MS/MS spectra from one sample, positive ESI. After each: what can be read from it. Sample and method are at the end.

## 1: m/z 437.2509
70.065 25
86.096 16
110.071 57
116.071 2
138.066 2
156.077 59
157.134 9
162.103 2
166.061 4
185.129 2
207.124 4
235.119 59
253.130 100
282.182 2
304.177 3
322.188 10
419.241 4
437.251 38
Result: Ion C20H33N6O5+, likely [M+H]+ of C20H32N6O5; structure open. Class: Polypeptides. Estimated probability 1.00. It comes off at 3.9 min.
Structure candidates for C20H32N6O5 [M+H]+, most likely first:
0.08 CCC(C)C(NC(=O)C(C)N)C(=O)N1CCCC1C(=O)NC(Cc1cnc[nH]1)C(=O)O (in silico)
0.07 CC(C)CC(NC(=O)C(C)N)C(=O)N1CCCC1C(=O)NC(Cc1cnc[nH]1)C(=O)O (in silico)
0.85 not listed
Annotated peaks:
70.065 C4H8N+
86.096 C5H12N+
110.071 C5H8N3+
156.077 C6H10N3O2+
157.134 C8H17N2O+
166.061 C7H8N3O2+
235.119 C11H15N4O2+
253.130 C11H17N4O3+ (C9H16N2O2 lost)
322.188 C15H24N5O3+ (C5H9NO2 lost)
419.241 C20H31N6O4+ (H2O lost)
437.251 C20H33N6O5+ precursor

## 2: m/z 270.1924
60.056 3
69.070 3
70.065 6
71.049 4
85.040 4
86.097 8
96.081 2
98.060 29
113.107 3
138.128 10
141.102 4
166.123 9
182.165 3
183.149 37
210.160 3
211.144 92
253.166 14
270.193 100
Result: Ion C12H24N5O2+, likely [M+H]+ of C12H23N5O2; structure open. Class: Carboxylic acids and derivatives. Estimated probability 1.00. It comes off at 4.0 min.
Structure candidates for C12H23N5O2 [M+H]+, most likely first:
0.44 cyclo(L-Leu-Arg), CC(C)CC1NC(=O)C(CCCNC(=N)N)NC1=O
0.07 CCC(C)C1NC(=O)C(CCCNC(=N)N)NC1=O (in silico)
0.49 not listed
Annotated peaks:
70.065 C4H8N+
71.049 C4H7O+ (C8H17N5O lost)
86.097 C5H12N+ (C7H12N4O2 lost)
98.060 C5H8NO+ (C7H16N4O lost)
138.128 C9H16N+ (C3H8N4O2 lost)
141.102 C7H13N2O+ (C5H11N3O lost)
166.123 C10H16NO+ (C2H8N4O lost)
183.149 C10H19N2O+ (C2H5N3O lost)
211.144 C11H19N2O2+ (CH5N3 lost)
253.166 C12H21N4O2+ (NH3 lost)
270.193 C12H24N5O2+ precursor

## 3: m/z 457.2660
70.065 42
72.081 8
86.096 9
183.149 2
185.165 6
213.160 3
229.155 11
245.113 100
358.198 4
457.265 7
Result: Ion C21H37N4O7+, likely [M+H]+ of C21H36N4O7; structure open. Class: Polypeptides. Estimated probability 0.97. It comes off at 4.0 min.
Annotated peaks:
70.065 C4H8N+
72.081 C4H10N+
86.096 C5H12N+
185.165 C10H21N2O+
229.155 C11H21N2O3+
245.113 C10H17N2O5+
457.265 C21H37N4O7+ precursor

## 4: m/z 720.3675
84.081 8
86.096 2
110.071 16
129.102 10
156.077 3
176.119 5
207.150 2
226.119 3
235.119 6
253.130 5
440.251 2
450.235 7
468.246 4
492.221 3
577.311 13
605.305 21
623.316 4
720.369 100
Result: Ion C32H50N9O10+, likely [M+H]+ of C32H49N9O10; structure open. Class: Polypeptides. Estimated probability 0.91. It comes off at 4.0 min.
Annotated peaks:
84.081 C5H10N+
86.096 C5H12N+
110.071 C5H8N3+
129.102 C6H13N2O+
156.077 C6H10N3O2+
176.119 C10H14N3+
207.150 C12H19N2O+
226.119 C10H16N3O3+
235.119 C11H15N4O2+
253.130 C11H17N4O3+
720.369 C32H50N9O10+ precursor

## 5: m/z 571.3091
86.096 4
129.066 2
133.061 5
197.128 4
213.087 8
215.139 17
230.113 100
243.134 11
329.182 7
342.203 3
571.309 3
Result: Ion C25H43N6O9+, likely [M+H]+ of C25H42N6O9; structure open. Class: Polypeptides. Estimated probability 0.98. It comes off at 4.0 min.
Structure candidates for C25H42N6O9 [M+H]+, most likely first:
0.49 CCC(C)C(NC(=O)C(N)CCC(=O)O)C(=O)NC(C(=O)N1CCCC1C(=O)NC(CC(N)=O)C(=O)O)C(C)C
0.51 not listed
Annotated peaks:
86.096 C5H12N+
133.061 C4H9N2O3+
213.087 C9H13N2O4+
215.139 C10H19N2O3+
230.113 C9H16N3O4+
243.134 C11H19N2O4+
329.182 C14H25N4O5+
571.309 C25H43N6O9+ precursor

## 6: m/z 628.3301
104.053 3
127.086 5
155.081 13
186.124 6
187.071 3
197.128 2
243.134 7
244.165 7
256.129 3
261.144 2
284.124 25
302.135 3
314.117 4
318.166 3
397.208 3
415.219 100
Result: Ion C27H46N7O10+, likely [M+H]+ of C27H45N7O10; structure open. Estimated probability 0.97. It comes off at 4.0 min.
Structure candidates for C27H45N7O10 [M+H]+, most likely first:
0.08 CCC(C)C(NC(=O)C(CCC(=O)O)NC(=O)CNC(=O)C1CCCN1C(=O)C(NC(=O)C(N)CC(N)=O)C(C)C)C(=O)O (in silico)
0.03 CC(C)CC(NC(=O)C(CCC(=O)O)NC(=O)CNC(=O)C1CCCN1C(=O)C(NC(=O)C(N)CC(N)=O)C(C)C)C(=O)O (in silico)
0.89 not listed
Annotated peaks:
127.086 C6H11N2O+
155.081 C7H11N2O2+
186.124 C8H16N3O2+
243.134 C11H19N2O4+
244.165 C11H22N3O3+
284.124 C12H18N3O5+
415.219 C18H31N4O7+

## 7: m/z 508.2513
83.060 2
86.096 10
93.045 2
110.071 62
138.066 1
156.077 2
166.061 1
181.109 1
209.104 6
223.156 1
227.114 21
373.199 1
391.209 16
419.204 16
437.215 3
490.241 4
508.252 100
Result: Ion C22H34N7O7+, likely [M+H]+ of C22H33N7O7; structure open. Class: Polypeptides. Estimated probability 0.95. It comes off at 4.0 min.
Structure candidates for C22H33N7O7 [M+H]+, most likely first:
0.21 CCC(C)C(NC(=O)CNC(=O)C1CCC(=O)N1)C(=O)NC(Cc1cnc[nH]1)C(=O)NC(C)C(=O)O (in silico)
0.79 not listed
Annotated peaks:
86.096 C5H12N+
110.071 C5H8N3+
209.104 C9H13N4O2+
227.114 C9H15N4O3+
391.209 C18H27N6O4+ (C4H7NO3 lost)
419.204 C19H27N6O5+ (C3H7NO2 lost)
490.241 C22H32N7O6+ (H2O lost)
508.252 C22H34N7O7+ precursor

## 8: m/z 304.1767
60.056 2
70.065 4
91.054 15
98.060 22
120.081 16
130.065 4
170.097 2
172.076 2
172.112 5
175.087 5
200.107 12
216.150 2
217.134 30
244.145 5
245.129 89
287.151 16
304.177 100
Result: Ion formula C15H22N5O2+; adduct and structure open. Class: Carboxylic acids and derivatives. Estimated probability 1.00. It comes off at 4.0 min.
Annotated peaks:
70.065 C4H8N+
91.054 C7H7+
98.060 C5H8NO+
120.081 C8H10N+ (C7H12N4O2 lost)
130.065 C9H8N+ (C6H14N4O2 lost)
172.112 C12H14N+ (C3H8N4O2 lost)
175.087 C10H11N2O+ (C5H11N3O lost)
200.107 C13H14NO+ (C2H8N4O lost)
217.134 C13H17N2O+ (C2H5N3O lost)
244.145 C14H18N3O+ (CH4N2O lost)
245.129 C14H17N2O2+ (CH5N3 lost)
287.151 C15H19N4O2+ (NH3 lost)
304.177 C15H22N5O2+ precursor

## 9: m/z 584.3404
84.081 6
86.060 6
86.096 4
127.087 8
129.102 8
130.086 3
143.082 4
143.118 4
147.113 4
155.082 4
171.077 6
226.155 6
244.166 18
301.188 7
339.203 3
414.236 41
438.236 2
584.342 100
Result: Ion C26H46N7O8+, likely [M+H]+ of C26H45N7O8; structure open. Estimated probability 0.96. It comes off at 4.1 min.
Annotated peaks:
84.081 C5H10N+
86.060 C4H8NO+
86.096 C5H12N+
127.087 C6H11N2O+
129.102 C6H13N2O+
130.086 C6H12NO2+
143.082 C6H11N2O2+
143.118 C7H15N2O+
147.113 C6H15N2O2+
155.082 C7H11N2O2+
171.077 C7H11N2O3+
226.155 C11H20N3O2+
244.166 C11H22N3O3+
301.188 C13H25N4O4+
414.236 C20H34N2O7+•
584.342 C26H46N7O8+ precursor

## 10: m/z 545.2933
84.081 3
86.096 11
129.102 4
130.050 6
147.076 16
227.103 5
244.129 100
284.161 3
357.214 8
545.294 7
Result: Ion C23H41N6O9+, likely [M+H]+ of C23H40N6O9; structure open. Class: Polypeptides. Estimated probability 1.00. It comes off at 4.1 min.
Annotated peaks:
86.096 C5H12N+
129.102 C6H13N2O+
130.050 C5H8NO3+
147.076 C5H11N2O3+
244.129 C10H18N3O4+
545.294 C23H41N6O9+ precursor

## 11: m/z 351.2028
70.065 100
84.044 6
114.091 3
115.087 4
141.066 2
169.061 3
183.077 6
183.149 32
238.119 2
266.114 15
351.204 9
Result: Ion formula C17H27N4O4+; adduct and structure open. Class: Carboxylic acids and derivatives. Estimated probability 0.99. It comes off at 4.1 min.
Annotated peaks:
70.065 C4H8N+
84.044 C4H6NO+
183.077 C8H11N2O3+ (C9H16N2O lost)
183.149 C10H19N2O+ (C7H8N2O3 lost)
266.114 C12H16N3O4+ (C5H11N lost)
351.204 C17H27N4O4+ precursor

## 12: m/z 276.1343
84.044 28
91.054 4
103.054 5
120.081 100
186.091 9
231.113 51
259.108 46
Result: Ion formula C14H18N3O3+; adduct and structure open. Class: Carboxylic acids and derivatives. Estimated probability 1.00. It comes off at 4.1 min.
Structure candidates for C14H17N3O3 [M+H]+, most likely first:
0.30 Cyclo(S-Phe-S-Gln), NC(=O)CCC1NC(=O)C(Cc2ccccc2)NC1=O
0.70 not listed
Annotated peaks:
84.044 C4H6NO+ (C10H12N2O2 lost)
103.054 C8H7+ (C6H11N3O3 lost)
120.081 C8H10N+ (C6H8N2O3 lost)
186.091 C12H12NO+ (C2H6N2O2 lost)
231.113 C13H15N2O2+ (CH3NO lost)
259.108 C14H15N2O3+ (NH3 lost)

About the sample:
Organism: Bifidobacterium longum
Mass spectrometer: Orbitrap Fusion Lumos
Preparation in this study: Culture extracted with methanol-water (4:1); reverse-phase C18 LC-MS, positive electrospray, Orbitrap Fusion Lumos.
Material: culture
Method: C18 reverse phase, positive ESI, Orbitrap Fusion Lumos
Extract: methanol-water (4:1)
Treatment: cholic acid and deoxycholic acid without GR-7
Time: 8 hours
Title: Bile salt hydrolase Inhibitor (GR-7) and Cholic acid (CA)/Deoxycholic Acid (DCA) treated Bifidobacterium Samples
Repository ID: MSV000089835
